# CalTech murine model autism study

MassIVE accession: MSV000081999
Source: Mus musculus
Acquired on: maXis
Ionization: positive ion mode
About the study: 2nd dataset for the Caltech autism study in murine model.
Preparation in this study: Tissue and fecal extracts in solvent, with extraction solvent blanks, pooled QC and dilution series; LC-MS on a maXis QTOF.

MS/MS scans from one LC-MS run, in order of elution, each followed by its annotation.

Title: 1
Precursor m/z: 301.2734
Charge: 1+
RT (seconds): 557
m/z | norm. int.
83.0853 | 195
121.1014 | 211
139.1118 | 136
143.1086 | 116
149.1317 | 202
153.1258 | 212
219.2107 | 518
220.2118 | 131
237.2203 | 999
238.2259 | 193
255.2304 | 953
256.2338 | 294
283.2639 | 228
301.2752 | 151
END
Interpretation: C18H37O3+; most likely C18H36O3 as [M+H]+. No structure assigned. Likely class: Fatty Acyls.
Candidates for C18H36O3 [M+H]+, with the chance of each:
- ethyl 10-hydroxyhexadecanoate, CCCCCCC(O)CCCCCCCCC(=O)OCC, p=6%
- ethyl 11-hydroxyhexadecanoate, CCCCCC(O)CCCCCCCCCC(=O)OCC, p=5%
- ethyl 16-hydroxyhexadecanoate, CCOC(=O)CCCCCCCCCCCCCCCO, p=4%
- other, p=85%
Peak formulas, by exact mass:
- m/z 83.0853 C6H11+
- m/z 121.1014 C9H13+
- m/z 139.1118 C9H15O+
- m/z 149.1317 C11H17+
- m/z 219.2107 C16H27+ loss of C2H10O3
- m/z 237.2203 C16H29O+ loss of C2H8O2
- m/z 255.2304 C16H31O2+ loss of C2H6O
- m/z 301.2752 precursor

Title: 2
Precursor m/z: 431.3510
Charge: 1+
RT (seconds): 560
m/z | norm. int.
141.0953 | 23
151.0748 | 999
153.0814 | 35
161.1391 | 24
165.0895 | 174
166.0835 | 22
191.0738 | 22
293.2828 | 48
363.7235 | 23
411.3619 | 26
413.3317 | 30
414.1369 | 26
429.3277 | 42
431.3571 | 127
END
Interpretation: Ion formula C28H47O3+; adduct and structure open.
Peak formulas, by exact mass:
- m/z 151.0748 C9H11O2+
- m/z 165.0895 C10H13O2+
- m/z 293.2828 C20H37O+

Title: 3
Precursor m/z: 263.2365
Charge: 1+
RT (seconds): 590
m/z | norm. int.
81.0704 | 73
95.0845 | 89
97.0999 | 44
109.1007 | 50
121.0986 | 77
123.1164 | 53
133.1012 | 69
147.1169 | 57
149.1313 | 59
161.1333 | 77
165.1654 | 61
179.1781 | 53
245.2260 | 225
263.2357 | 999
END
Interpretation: Ion formula C18H31O+; adduct and structure open. Possibly formed in the source.
Peak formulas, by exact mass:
- m/z 81.0704 C6H9+
- m/z 95.0845 C7H11+
- m/z 97.0999 C7H13+
- m/z 109.1007 C8H13+
- m/z 123.1164 C9H15+
- m/z 133.1012 C10H13+
- m/z 147.1169 C11H15+
- m/z 149.1313 C11H17+
- m/z 179.1781 C13H23+ loss of C5H8O
- m/z 245.2260 C18H29+ loss of H2O
- m/z 263.2357 precursor

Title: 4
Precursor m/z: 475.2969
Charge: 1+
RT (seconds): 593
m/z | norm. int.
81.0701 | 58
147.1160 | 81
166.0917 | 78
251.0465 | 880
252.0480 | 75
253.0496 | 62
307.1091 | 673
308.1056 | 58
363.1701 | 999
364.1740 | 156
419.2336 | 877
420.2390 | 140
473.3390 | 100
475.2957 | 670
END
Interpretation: C28H44O4P+; most likely C28H43O4P as [M+H]+. No structure assigned. Likely class: Organic phosphoric acids and derivatives.
Candidates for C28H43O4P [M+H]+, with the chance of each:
- bis(2,4-ditert-butylphenyl) hydrogen phosphate, CC(C)(C)c1ccc(OP(=O)(O)Oc2ccc(C(C)(C)C)cc2C(C)(C)C)c(C(C)(C)C)c1, p=32%
- other, p=68%
Peak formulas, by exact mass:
- m/z 81.0701 C6H9+
- m/z 147.1160 C11H15+
- m/z 251.0465 C12H12O4P+
- m/z 307.1091 C16H20O4P+
- m/z 363.1701 C20H28O4P+
- m/z 419.2336 C24H36O4P+ loss of C4H8
- m/z 475.2957 precursor

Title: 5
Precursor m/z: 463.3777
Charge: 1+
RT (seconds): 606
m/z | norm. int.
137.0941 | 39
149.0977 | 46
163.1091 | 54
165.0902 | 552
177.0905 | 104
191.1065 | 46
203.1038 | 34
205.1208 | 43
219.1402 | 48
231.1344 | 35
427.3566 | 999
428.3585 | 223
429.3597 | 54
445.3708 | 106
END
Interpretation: Ion formula C29H51O4+; adduct and structure open. This ion alone may not settle the call.
Peak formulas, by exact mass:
- m/z 165.0902 C10H13O2+
- m/z 177.0905 C11H13O2+
- m/z 191.1065 C12H15O2+
- m/z 205.1208 C13H17O2+
- m/z 427.3566 C29H47O2+ loss of 2 H2O

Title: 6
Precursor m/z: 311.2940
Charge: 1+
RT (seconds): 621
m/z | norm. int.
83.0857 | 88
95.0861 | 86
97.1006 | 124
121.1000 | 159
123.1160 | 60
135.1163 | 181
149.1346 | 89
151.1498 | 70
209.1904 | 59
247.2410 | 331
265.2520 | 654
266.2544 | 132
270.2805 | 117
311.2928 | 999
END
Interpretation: C20H39O2+; most likely C20H38O2 as [M+H]+. No structure assigned. Likely class: Fatty Acyls.
Peak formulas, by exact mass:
- m/z 83.0857 C6H11+
- m/z 95.0861 C7H11+
- m/z 97.1006 C7H13+
- m/z 121.1000 C9H13+
- m/z 123.1160 C9H15+
- m/z 135.1163 C10H15+
- m/z 247.2410 C18H31+ loss of C2H8O2
- m/z 265.2520 C18H33O+ loss of C2H6O
- m/z 311.2928 precursor

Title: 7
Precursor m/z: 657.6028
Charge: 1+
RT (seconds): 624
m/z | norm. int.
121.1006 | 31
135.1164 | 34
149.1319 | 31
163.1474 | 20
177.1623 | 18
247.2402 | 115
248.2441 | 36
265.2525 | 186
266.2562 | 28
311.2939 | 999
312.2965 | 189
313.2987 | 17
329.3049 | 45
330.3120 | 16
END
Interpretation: Ion formula C40H81O6+; adduct and structure open. Likely class: Fatty Acyls.
Peak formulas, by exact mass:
- m/z 247.2402 C18H31+
- m/z 265.2525 C18H33O+
- m/z 311.2939 C20H39O2+
- m/z 329.3049 C20H41O3+

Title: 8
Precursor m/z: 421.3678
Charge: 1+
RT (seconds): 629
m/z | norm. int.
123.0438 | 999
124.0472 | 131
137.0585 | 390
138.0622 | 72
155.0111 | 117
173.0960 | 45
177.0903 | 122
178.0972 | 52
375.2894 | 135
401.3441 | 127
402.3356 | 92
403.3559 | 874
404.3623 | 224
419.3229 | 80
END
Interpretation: C27H49O3+; most likely C27H48O3 as [M+H]+. No structure assigned.
Peak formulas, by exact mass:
- m/z 123.0438 C7H7O2+
- m/z 137.0585 C8H9O2+
- m/z 173.0960 C12H13O+
- m/z 177.0903 C11H13O2+
- m/z 403.3559 C27H47O2+ loss of H2O
- m/z 404.3623 C27H48O2+•

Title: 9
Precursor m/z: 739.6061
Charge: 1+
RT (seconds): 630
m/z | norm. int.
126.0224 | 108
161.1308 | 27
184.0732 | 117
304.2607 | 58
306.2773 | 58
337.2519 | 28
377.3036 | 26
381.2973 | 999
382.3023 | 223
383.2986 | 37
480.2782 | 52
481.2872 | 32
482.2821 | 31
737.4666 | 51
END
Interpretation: Ion formula C42H84NaO8+; adduct and structure open.
Peak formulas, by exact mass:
- m/z 184.0732 C9H12O4+•

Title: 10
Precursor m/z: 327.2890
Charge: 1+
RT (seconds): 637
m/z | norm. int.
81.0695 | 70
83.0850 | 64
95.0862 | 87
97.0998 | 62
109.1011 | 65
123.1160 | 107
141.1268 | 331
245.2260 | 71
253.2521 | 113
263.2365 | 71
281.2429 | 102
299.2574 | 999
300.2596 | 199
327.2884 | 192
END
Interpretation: C20H39O3+; most likely C20H38O3 as [M+H]+. No structure assigned.
Candidates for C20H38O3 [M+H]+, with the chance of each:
- ethyl 10-oxooctadecanoate, CCCCCCCCC(=O)CCCCCCCCC(=O)OCC, p=25%
- other, p=75%
Peak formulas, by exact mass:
- m/z 81.0695 C6H9+
- m/z 83.0850 C6H11+
- m/z 95.0862 C7H11+
- m/z 97.0998 C7H13+
- m/z 109.1011 C8H13+
- m/z 123.1160 C9H15+
- m/z 141.1268 C9H17O+
- m/z 245.2260 C18H29+ loss of C2H10O3
- m/z 253.2521 C17H33O+ loss of C3H6O2
- m/z 263.2365 C18H31O+ loss of C2H8O2
- m/z 299.2574 C18H35O3+ loss of C2H4
- m/z 327.2884 precursor

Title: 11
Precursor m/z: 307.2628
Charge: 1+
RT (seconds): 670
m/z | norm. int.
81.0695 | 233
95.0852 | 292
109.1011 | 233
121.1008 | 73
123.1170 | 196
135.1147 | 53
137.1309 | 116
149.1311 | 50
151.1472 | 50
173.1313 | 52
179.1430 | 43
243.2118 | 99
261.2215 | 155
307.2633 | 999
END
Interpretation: Ion formula C20H35O2+; adduct and structure open. Likely class: Fatty Acyls.
Peak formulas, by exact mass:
- m/z 81.0695 C6H9+
- m/z 95.0852 C7H11+
- m/z 109.1011 C8H13+
- m/z 121.1008 C9H13+
- m/z 123.1170 C9H15+
- m/z 149.1311 C11H17+
- m/z 151.1472 C11H19+
- m/z 179.1430 C12H19O+
- m/z 307.2633 precursor

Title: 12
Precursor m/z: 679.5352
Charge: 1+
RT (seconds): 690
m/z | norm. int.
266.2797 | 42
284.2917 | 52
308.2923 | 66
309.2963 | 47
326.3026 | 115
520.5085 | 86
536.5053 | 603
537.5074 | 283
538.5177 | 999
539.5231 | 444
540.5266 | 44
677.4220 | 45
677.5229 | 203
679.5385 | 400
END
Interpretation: [M+H]+ of PE-Cer 34:0;O3, C36H75N2O7P.
Peak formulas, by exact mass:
- m/z 520.5085 C34H66NO2+
- m/z 538.5177 C34H68NO3+
- m/z 679.5385 precursor

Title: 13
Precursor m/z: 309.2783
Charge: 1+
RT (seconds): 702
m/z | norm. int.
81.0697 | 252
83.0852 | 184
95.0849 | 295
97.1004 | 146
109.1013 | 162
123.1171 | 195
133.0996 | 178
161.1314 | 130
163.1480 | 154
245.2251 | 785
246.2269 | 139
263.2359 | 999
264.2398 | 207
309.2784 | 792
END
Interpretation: Ion formula C20H37O2+; adduct and structure open. Likely class: Fatty Acyls.
Peak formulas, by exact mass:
- m/z 81.0697 C6H9+
- m/z 83.0852 C6H11+
- m/z 95.0849 C7H11+
- m/z 97.1004 C7H13+
- m/z 109.1013 C8H13+
- m/z 123.1171 C9H15+
- m/z 161.1314 C12H17+
- m/z 163.1480 C12H19+
- m/z 245.2251 C18H29+ loss of C2H8O2
- m/z 263.2359 C18H31O+ loss of C2H6O
- m/z 309.2784 precursor

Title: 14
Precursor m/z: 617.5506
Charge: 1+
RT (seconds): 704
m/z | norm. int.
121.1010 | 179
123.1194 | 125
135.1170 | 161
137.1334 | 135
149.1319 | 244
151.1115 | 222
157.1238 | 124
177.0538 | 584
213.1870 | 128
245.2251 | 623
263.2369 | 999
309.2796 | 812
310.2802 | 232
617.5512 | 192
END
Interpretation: Ion formula C40H73O4+; adduct and structure open.
Peak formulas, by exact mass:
- m/z 121.1010 C9H13+
- m/z 135.1170 C10H15+
- m/z 149.1319 C11H17+
- m/z 151.1115 C10H15O+
- m/z 177.0538 C10H9O3+
- m/z 245.2251 C18H29+
- m/z 263.2369 C18H31O+
- m/z 617.5512 precursor

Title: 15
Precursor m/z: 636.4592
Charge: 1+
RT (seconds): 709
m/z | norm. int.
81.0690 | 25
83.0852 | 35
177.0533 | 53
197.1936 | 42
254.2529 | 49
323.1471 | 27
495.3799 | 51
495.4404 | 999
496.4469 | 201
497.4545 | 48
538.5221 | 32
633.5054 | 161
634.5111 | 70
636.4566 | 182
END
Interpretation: PE 28:0, C33H66NO8P, [M+H]+; phosphatidylethanolamine by its class-specific fragments.
Peak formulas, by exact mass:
- m/z 177.0533 C10H9O3+
- m/z 495.3799 C26H56O6P+
- m/z 495.4404 C31H59O4+
- m/z 497.4545 C31H61O4+
- m/z 636.4566 precursor

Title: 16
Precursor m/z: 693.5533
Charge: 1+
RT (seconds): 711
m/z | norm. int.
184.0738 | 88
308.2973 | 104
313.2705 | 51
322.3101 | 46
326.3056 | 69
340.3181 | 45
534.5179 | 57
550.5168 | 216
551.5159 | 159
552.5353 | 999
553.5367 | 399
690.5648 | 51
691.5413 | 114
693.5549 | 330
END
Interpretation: Ion formula C37H78N2O7P+; adduct and structure open. Likely class: Organic phosphoric acids and derivatives.
Peak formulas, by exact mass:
- m/z 322.3101 C21H40NO+
- m/z 550.5168 C35H68NO3+
- m/z 693.5549 precursor

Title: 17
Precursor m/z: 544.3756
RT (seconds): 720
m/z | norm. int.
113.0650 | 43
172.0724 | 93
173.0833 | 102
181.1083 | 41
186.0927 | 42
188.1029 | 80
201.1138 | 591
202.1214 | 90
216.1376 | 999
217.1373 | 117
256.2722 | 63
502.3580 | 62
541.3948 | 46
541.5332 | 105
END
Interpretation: Not annotated.

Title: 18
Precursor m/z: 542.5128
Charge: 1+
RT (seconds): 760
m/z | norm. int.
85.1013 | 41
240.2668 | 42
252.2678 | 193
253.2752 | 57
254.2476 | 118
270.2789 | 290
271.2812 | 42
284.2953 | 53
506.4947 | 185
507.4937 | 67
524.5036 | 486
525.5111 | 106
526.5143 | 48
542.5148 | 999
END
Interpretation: C33H68NO4+; most likely C33H67NO4 as [M+H]+. No structure assigned. Likely class: Sphingolipids.
Peak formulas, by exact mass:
- m/z 85.1013 C6H13+
- m/z 240.2668 C16H34N+
- m/z 252.2678 C17H34N+
- m/z 254.2476 C16H32NO+
- m/z 270.2789 C17H36NO+
- m/z 524.5036 C33H66NO3+ loss of H2O
- m/z 542.5148 precursor

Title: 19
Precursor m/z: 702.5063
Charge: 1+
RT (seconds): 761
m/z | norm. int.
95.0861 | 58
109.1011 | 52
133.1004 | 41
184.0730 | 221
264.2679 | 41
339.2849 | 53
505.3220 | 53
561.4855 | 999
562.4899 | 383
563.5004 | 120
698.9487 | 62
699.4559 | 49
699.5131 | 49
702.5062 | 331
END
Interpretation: Ion formula C38H73NO8P+; adduct and structure open. Likely class: Glycerophospholipids.
Peak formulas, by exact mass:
- m/z 95.0861 C7H11+
- m/z 109.1011 C8H13+
- m/z 133.1004 C10H13+
- m/z 184.0730 C5H15NO4P+
- m/z 264.2679 C18H34N+
- m/z 561.4855 C36H65O4+
- m/z 563.5004 C36H67O4+
- m/z 702.5062 precursor

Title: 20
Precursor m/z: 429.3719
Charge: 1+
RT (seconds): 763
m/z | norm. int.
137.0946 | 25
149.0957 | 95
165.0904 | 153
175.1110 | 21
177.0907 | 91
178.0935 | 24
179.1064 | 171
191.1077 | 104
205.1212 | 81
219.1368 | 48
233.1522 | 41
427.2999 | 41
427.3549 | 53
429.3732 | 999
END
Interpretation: Ion formula C29H49O2+; adduct and structure open.
Peak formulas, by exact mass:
- m/z 137.0946 C9H13O+
- m/z 149.0957 C10H13O+
- m/z 165.0904 C10H13O2+
- m/z 175.1110 C12H15O+
- m/z 177.0907 C11H13O2+
- m/z 179.1064 C11H15O2+
- m/z 205.1212 C13H17O2+
- m/z 219.1368 C14H19O2+
- m/z 233.1522 C15H21O2+
- m/z 429.3732 precursor

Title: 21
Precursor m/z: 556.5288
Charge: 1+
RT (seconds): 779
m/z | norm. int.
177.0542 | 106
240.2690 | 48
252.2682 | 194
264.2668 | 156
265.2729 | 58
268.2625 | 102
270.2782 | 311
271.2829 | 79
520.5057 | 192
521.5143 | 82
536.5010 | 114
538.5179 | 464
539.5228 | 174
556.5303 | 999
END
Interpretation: C34H70NO4+; most likely C34H69NO4 as [M+H]+. No structure assigned. Likely class: Sphingolipids.
Peak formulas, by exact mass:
- m/z 252.2682 C17H34N+
- m/z 264.2668 C18H34N+
- m/z 268.2625 C17H34NO+
- m/z 270.2782 C17H36NO+
- m/z 520.5057 C34H66NO2+ loss of 2 H2O
- m/z 538.5179 C34H68NO3+ loss of H2O
- m/z 556.5303 precursor

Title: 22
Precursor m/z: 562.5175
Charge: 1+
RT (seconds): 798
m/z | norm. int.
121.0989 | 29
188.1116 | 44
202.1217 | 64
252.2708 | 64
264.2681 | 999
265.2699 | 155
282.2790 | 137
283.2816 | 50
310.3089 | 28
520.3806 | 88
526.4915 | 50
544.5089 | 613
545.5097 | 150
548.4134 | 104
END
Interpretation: Fragments are those of a ceramide. Mass fits Cer 18:1;O2/18:2, C36H67NO3, as [M+H]+.
Peak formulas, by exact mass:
- m/z 202.1217 C13H16NO+
- m/z 264.2681 C18H34N+
- m/z 282.2790 C18H36NO+
- m/z 544.5089 C36H66NO2+ loss of H2O

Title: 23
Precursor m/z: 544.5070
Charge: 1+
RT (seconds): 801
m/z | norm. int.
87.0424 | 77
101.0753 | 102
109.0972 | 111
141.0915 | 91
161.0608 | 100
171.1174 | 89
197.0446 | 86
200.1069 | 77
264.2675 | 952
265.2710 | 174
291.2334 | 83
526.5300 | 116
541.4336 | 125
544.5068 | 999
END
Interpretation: Precursor ion composition C36H66NO2+; no structure assigned. Possibly an in-source product of 22.
Peak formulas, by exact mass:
- m/z 264.2675 C18H34N+
- m/z 544.5068 precursor

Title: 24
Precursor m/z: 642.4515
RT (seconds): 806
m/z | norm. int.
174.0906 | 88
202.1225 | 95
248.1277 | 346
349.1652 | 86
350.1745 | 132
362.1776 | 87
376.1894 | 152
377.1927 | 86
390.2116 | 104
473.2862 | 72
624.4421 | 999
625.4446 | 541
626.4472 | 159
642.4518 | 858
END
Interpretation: Unassigned.

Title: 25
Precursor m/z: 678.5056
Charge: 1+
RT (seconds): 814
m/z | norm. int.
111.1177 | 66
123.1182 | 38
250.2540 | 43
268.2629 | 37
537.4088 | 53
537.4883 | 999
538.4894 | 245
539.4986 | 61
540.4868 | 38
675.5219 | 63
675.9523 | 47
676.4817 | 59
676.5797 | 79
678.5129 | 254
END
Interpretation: Level 3: PE 31:0 | C36H72NO8P | [M+H]+.
